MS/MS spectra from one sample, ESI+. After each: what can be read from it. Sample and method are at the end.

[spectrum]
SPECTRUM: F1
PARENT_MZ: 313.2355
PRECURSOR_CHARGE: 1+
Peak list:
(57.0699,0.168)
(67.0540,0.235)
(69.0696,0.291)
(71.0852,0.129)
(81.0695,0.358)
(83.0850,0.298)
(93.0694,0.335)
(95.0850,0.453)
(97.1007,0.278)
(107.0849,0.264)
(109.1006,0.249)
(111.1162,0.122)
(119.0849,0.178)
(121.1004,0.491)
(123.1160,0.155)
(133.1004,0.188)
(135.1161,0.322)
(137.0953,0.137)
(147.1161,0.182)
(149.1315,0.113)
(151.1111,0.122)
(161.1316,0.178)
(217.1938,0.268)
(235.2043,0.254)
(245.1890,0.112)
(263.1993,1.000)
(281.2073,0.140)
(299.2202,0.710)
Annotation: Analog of Acaranoic acid (CCCCCCCCCCC1CC(C(=O)O)C(C)C(=O)O1); mass difference +14.0157, +CH2. (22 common, 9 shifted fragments) That gives C18H32O4 ([M+H]+). The link is tentative. Observed at 622 s.

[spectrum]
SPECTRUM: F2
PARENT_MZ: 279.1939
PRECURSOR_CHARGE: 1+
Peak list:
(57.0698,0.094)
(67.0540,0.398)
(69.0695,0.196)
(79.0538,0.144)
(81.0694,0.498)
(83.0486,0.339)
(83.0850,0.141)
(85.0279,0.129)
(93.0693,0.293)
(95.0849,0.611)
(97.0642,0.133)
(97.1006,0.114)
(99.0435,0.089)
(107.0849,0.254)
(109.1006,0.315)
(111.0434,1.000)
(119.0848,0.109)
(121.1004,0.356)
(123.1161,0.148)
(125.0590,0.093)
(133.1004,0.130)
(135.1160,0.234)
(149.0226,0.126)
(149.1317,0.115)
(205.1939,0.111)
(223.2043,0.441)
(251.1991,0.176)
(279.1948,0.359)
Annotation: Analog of FA 18:4; mass difference +1.9793, +O -CH2. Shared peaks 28, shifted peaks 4. Ion C17H27O3+, neutral C17H26O3. The formula is firmer than the structure. Observed at 622 s.

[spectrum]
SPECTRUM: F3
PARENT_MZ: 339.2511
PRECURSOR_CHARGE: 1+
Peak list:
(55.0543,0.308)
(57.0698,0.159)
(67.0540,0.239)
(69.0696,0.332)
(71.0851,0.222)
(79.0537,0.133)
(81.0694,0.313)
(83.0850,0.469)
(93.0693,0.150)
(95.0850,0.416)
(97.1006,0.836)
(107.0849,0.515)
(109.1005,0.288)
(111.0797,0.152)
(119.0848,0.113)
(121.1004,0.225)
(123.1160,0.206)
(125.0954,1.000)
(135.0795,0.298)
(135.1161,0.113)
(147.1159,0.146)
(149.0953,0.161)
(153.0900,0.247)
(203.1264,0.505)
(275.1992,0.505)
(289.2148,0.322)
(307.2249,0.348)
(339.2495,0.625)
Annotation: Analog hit: FA 18:2;O | [M+H]+ | delta +42.0106 | +C2H2O. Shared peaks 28, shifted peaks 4. Formula C20H34O4, [M+H]+. The link is tentative. Observed at 623 s.

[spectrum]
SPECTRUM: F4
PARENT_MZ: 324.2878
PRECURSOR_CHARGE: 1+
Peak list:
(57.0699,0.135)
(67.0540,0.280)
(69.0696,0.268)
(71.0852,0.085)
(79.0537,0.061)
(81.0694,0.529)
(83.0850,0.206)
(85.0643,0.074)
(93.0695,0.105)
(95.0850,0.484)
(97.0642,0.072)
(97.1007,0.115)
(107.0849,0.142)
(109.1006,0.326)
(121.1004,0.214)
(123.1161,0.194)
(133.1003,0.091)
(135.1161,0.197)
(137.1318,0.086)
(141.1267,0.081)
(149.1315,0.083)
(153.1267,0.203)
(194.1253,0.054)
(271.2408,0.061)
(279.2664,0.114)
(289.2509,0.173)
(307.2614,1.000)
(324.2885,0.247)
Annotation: Composition C20H38NO2+; not identified further. Observed at 624 s.

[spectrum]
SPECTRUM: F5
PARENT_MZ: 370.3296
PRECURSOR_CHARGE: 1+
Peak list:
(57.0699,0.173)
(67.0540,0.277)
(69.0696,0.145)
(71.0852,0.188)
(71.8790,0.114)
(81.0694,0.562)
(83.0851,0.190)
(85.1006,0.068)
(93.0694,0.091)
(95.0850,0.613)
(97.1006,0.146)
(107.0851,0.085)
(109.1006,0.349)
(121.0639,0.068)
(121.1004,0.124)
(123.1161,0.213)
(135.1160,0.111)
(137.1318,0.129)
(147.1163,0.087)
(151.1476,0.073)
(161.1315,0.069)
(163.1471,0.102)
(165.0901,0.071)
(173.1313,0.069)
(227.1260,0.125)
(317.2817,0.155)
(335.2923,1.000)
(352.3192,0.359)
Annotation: Composition C22H44NO3+; not identified further. Observed at 624 s.

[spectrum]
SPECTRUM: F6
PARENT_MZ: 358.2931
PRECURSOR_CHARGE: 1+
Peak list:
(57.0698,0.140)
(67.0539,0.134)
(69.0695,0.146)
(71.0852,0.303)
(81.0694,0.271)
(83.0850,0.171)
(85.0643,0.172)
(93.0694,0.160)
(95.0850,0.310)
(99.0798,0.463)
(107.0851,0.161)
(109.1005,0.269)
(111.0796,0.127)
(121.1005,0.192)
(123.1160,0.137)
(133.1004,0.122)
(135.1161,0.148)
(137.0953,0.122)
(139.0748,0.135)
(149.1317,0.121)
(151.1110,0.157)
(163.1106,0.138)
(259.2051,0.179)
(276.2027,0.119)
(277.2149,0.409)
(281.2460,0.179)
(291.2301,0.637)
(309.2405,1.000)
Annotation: Composition C20H40NO4+; not identified further. Observed at 625 s.

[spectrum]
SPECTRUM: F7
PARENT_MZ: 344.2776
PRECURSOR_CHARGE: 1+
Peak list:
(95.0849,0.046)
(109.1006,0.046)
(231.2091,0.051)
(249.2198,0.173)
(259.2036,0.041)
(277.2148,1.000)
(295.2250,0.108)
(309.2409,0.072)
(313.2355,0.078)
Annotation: Composition C19H38NO4+; not identified further. Observed at 625 s.

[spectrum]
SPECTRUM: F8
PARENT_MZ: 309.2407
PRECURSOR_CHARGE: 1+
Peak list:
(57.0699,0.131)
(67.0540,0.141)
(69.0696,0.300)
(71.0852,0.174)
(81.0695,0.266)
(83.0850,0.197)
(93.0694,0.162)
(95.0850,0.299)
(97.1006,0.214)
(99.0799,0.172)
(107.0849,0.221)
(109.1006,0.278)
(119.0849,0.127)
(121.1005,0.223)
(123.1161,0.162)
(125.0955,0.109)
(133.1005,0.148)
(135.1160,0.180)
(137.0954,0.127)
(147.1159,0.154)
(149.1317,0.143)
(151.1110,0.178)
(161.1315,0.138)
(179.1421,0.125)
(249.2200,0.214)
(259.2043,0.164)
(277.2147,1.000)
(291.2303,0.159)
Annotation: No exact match. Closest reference: FA 18:1;O methyl ester ([M+H-H2O]+ 295.2632), shifted by +13.9793 (+O -H2). (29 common, 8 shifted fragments) Ion formula C19H33O3+. Reads as CH2 oxidized to a carbonyl. Treat the relationship as a lead only. May be an in-source fragment of F6. Observed at 627 s.

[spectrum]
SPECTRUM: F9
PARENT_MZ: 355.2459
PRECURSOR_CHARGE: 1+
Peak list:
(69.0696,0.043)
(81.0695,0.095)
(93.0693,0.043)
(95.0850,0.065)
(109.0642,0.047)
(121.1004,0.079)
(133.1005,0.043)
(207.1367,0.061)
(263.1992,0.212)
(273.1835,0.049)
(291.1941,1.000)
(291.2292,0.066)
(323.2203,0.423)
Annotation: Ion C20H35O5+, likely [M+H]+ of C20H34O5; structure open. Observed at 627 s.

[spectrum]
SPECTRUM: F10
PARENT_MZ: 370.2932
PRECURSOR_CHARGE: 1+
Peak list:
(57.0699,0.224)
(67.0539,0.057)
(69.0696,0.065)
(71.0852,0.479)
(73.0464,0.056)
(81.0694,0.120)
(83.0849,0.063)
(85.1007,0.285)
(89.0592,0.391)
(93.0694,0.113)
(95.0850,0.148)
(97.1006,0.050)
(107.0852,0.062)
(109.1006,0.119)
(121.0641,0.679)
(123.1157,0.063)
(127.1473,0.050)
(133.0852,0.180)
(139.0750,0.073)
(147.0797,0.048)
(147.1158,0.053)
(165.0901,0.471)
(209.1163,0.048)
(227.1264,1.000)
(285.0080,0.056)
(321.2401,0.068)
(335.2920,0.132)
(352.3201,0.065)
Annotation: Ion C21H40NO4+, likely [M+NH4]+ of C21H36O4; structure open. Observed at 628 s.
Ranked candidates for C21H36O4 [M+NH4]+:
  CCCCCCC(C)(C)c1ccc(OCCOCCOCCO)cc1 0.30
  not listed 0.70

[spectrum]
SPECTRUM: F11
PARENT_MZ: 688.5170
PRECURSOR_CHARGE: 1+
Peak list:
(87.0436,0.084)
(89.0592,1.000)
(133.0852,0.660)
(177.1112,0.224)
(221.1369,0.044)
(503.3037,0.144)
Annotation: Level 3: related to the [M+NH4]+ ion of Polidocanol, CCCCCCCCCCCCOCCOCCOCCOCCOCCOCCOCCOCCOCCO, with +C4H8O2 (+88.0524 Da). 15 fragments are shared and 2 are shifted. Likely C34H70O12, observed as [M+NH4]+. The link is tentative. Observed at 628 s.

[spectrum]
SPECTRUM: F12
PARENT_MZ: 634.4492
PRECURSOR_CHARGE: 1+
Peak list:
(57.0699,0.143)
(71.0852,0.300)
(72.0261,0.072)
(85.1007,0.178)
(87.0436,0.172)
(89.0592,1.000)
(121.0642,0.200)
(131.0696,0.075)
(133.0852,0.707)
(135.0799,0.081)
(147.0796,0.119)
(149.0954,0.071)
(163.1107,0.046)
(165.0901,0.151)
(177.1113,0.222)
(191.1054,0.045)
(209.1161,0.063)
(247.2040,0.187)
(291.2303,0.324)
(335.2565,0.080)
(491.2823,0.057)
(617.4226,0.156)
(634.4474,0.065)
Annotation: C33H60O10, seen as [M+NH4]+. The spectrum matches Nonoxynol-9, CCCCCCCCCc1ccc(OCCOCCOCCOCCOCCOCCOCCOCCOCCO)cc1 (MSI level 2). Observed at 629 s.

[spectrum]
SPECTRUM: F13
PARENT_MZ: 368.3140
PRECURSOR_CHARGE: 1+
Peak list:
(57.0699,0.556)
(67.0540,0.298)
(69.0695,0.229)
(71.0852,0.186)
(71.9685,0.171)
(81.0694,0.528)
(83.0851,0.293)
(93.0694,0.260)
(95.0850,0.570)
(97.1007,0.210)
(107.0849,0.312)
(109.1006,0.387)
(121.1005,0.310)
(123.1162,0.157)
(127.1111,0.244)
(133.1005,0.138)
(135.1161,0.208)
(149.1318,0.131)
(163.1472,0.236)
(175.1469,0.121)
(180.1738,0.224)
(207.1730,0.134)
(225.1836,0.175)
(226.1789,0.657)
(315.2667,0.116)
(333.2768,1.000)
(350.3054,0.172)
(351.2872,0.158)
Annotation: Ion C22H42NO3+, likely [M+H]+ of C22H41NO3; structure open. Observed at 630 s.

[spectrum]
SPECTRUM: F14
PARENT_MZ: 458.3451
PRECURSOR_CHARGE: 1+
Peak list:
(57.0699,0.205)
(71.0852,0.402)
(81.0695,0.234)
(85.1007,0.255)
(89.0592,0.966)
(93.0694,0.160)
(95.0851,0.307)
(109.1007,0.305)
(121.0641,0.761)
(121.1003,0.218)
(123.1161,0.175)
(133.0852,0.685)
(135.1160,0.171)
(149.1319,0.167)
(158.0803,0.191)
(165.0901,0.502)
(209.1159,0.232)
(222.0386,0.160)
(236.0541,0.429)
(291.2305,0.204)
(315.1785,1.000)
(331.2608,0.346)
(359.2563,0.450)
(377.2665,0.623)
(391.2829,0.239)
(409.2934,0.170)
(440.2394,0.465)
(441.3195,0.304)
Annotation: Composition C25H48NO6+; not identified further. Observed at 632 s.

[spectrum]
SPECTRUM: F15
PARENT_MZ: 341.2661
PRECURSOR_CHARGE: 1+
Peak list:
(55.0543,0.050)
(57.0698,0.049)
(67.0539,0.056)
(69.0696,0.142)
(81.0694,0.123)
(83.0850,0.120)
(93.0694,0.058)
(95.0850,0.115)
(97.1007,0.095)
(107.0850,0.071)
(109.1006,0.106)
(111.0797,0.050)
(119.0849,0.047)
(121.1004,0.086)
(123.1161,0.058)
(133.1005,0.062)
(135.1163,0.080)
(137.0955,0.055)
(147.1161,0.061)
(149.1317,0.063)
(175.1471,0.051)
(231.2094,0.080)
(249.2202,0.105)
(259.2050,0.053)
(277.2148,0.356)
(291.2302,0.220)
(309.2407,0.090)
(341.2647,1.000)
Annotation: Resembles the [M+H-H2O]+ spectrum of FA 18:1;O methyl ester (m/z 295.2632); the precursor differs by +CH2O2. 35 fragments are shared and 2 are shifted. That gives C20H37O4+. The link is tentative. Observed at 635 s.

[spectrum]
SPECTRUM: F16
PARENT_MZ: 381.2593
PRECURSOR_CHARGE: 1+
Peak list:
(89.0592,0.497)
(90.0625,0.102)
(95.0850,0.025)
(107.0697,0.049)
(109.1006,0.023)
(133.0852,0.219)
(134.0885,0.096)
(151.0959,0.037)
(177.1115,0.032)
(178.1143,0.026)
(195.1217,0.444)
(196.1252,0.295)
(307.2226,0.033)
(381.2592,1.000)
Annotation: Ion C20H38NaO5+, likely [M+Na]+ of C20H38O5; structure open. Observed at 635 s.

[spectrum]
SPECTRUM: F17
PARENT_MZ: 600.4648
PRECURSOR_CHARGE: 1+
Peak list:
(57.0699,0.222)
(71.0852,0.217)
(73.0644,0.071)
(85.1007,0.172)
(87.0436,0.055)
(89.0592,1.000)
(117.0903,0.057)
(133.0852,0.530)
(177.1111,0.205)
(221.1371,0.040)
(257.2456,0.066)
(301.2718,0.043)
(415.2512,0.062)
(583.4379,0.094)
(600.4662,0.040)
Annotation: Putatively Polidocanol (C30H62O10, [M+NH4]+): CCCCCCCCCCCCOCCOCCOCCOCCOCCOCCOCCOCCOCCO The spectrum does not place double bonds or branches. Observed at 636 s.

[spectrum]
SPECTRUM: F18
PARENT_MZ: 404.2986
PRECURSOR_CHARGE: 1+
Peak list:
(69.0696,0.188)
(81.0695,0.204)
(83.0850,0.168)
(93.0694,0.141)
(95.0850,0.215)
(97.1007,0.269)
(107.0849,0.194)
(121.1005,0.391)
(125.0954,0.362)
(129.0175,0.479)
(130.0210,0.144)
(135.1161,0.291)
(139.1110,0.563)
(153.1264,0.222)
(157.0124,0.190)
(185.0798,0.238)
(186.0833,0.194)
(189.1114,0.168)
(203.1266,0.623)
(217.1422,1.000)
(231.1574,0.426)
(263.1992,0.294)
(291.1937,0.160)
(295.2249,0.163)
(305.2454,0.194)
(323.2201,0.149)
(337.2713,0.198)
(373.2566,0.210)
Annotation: Ion C21H42NO6+, likely [M+NH4]+ of C21H38O6; structure open. Likely class: Fatty Acyls. Observed at 636 s.

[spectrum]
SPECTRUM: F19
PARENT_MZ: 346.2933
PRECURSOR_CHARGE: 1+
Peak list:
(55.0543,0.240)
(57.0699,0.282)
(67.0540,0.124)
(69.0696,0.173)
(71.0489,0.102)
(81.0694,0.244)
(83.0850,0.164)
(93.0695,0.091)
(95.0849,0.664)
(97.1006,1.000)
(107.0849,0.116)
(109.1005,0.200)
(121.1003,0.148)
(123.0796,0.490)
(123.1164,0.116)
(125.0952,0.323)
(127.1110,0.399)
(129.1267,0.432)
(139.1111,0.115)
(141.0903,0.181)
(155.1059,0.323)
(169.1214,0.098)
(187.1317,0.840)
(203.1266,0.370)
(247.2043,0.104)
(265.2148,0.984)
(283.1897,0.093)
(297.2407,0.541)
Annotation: Best ion formula, uncertain: C19H40NO4+. Observed at 637 s.

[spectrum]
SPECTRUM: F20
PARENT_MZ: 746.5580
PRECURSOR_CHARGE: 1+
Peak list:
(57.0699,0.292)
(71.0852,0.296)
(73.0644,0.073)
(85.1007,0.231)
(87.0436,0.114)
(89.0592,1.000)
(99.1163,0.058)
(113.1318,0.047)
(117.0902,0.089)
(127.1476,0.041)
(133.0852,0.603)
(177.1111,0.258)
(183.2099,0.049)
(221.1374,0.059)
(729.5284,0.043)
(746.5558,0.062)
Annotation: Ion C37H80NO13+, likely [M+NH4]+ of C37H76O13; structure open. Likely class: Organooxygen compounds. Observed at 640 s.
Ranked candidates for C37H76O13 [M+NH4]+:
  CCCCCCCCCCCCCOCCOCCOCCOCCOCCOCCOCCOCCOCCOCCOCCOCCO 0.30
  CC(C)CCCCCCCCCCOCCOCCOCCOCCOCCOCCOCCOCCOCCOCCOCCOCCO 0.06
  not listed 0.64

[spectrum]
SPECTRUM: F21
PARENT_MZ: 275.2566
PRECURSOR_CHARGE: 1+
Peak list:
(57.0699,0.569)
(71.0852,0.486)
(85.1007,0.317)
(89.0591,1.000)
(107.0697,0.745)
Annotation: Composition C16H35O3+; not identified further. Likely class: Organooxygen compounds. Observed at 642 s.

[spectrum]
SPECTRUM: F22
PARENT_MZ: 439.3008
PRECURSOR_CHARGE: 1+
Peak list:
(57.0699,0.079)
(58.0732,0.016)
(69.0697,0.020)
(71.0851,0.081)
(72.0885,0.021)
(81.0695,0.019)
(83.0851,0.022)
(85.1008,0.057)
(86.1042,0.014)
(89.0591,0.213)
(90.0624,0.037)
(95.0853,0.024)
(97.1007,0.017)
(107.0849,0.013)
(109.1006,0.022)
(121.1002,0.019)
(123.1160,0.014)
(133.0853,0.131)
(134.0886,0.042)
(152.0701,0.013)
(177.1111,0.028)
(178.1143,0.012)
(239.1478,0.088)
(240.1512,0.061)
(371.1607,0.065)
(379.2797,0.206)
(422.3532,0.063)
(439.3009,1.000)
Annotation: Ion C23H44NaO6+, likely [M+Na]+ of C23H44O6; structure open. Observed at 644 s.

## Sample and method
Source given for the study: environmental samples
Study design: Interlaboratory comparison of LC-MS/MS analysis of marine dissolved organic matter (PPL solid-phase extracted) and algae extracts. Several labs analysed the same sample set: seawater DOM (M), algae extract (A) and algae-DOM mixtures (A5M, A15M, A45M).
Sample: extract: PPL solid-phase extraction; material: algae extract 15% in marine DOM; method: laboratory 30
Dataset: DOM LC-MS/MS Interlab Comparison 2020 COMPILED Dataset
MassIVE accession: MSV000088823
